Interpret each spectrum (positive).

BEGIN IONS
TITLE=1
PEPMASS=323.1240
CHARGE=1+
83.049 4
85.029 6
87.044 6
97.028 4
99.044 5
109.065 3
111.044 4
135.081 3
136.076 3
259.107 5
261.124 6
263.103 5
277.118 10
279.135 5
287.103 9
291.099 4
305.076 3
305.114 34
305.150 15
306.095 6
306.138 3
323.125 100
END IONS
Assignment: Ion formula C15H19N2O6+; adduct and structure open. Confidence 0.99. Elutes at 76 s.
Peak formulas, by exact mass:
  83.049: C5H7O+
  85.029: C4H5O2+
  87.044: C4H7O2+
  97.028: C5H5O2+
  99.044: C5H7O2+
  109.065: C7H9O+
  111.044: C6H7O2+
  135.081: C9H11O+
  136.076: C8H10NO+
  259.107: C14H15N2O3+
  261.124: C14H17N2O3+
  263.103: C13H15N2O4+
  277.118: C14H17N2O4+
  279.135: C14H19N2O4+
  287.103: C15H15N2O4+
  291.099: C14H15N2O5+
  305.114: C15H17N2O5+
  323.125: C15H19N2O6+ precursor

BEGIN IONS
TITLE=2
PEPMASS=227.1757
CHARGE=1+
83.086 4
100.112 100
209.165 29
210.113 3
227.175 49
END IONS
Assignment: Ion formula C12H23N2O2+; adduct and structure open. Confidence 1.00. Elutes at 77 s.
Peak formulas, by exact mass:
  83.086: C6H11+
  100.112: C6H14N+
  209.165: C12H21N2O+
  227.175: C12H23N2O2+ precursor

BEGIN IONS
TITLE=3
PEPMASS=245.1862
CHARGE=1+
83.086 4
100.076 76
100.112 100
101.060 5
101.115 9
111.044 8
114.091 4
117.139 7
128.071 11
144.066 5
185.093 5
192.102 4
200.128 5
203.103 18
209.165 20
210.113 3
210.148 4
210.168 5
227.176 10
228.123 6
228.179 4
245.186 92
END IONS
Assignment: C12H25N2O3+; most likely C12H24N2O3 as [M+H]+. No structure assigned. Confidence 0.87. Elutes at 78 s.
Candidates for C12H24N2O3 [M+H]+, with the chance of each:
  6-(6-aminohexylamino)-6-oxohexanoic acid, NCCCCCCNC(=O)CCCCC(=O)O (in silico): 17%
  not listed: 83%
Peak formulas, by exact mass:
  83.086: C6H11+
  100.076: C5H10NO+
  100.112: C6H14N+
  101.060: C5H9O2+
  111.044: C6H7O2+
  117.139: C6H17N2+
  128.071: C6H10NO2+
  144.066: C6H10NO3+
  200.128: C10H18NO3+
  209.165: C12H21N2O+
  227.176: C12H23N2O2+
  245.186: C12H25N2O3+ precursor

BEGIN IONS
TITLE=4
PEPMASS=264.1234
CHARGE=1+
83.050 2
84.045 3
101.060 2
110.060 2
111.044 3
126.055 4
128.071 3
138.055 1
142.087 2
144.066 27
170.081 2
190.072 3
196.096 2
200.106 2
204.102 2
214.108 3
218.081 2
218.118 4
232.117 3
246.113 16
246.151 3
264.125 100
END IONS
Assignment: Ion formula C14H18NO4+; adduct and structure open. Confidence 1.00. Elutes at 79 s.
Peak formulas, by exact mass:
  83.050: C5H7O+
  84.045: C4H6NO+
  101.060: C5H9O2+
  110.060: C6H8NO+
  111.044: C6H7O2+
  126.055: C6H8NO2+
  128.071: C6H10NO2+
  138.055: C7H8NO2+
  142.087: C7H12NO2+
  144.066: C6H10NO3+
  170.081: C8H12NO3+
  196.096: C10H14NO3+
  200.106: C13H14NO+
  204.102: C12H14NO2+
  214.108: C10H16NO4+
  218.081: C12H12NO3+
  218.118: C13H16NO2+
  246.113: C14H16NO3+
  264.125: C14H18NO4+ precursor

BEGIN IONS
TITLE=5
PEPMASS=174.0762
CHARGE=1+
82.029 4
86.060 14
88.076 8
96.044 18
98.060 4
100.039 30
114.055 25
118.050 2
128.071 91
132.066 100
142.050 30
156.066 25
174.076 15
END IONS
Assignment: C7H12NO4+; most likely C7H11NO4 as [M+H]+. No structure assigned. Class: Carboxylic acids and derivatives. Confidence 1.00. Elutes at 80 s.
Peak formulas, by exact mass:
  86.060: C4H8NO+
  88.076: C4H10NO+
  96.044: C5H6NO+
  98.060: C5H8NO+
  100.039: C4H6NO2+
  114.055: C5H8NO2+
  128.071: C6H10NO2+
  132.066: C5H10NO3+
  142.050: C6H8NO3+
  156.066: C7H10NO3+
  174.076: C7H12NO4+ precursor

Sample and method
Source given for the study: environmental samples
Acquired on: Q Exactive
Study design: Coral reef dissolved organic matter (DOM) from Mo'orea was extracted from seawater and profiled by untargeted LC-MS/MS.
Setting: coral reef, Mo'orea
Method: Q Exactive LC-MS/MS, PPL extract
Material: seawater DOM (PPL extract)
Project: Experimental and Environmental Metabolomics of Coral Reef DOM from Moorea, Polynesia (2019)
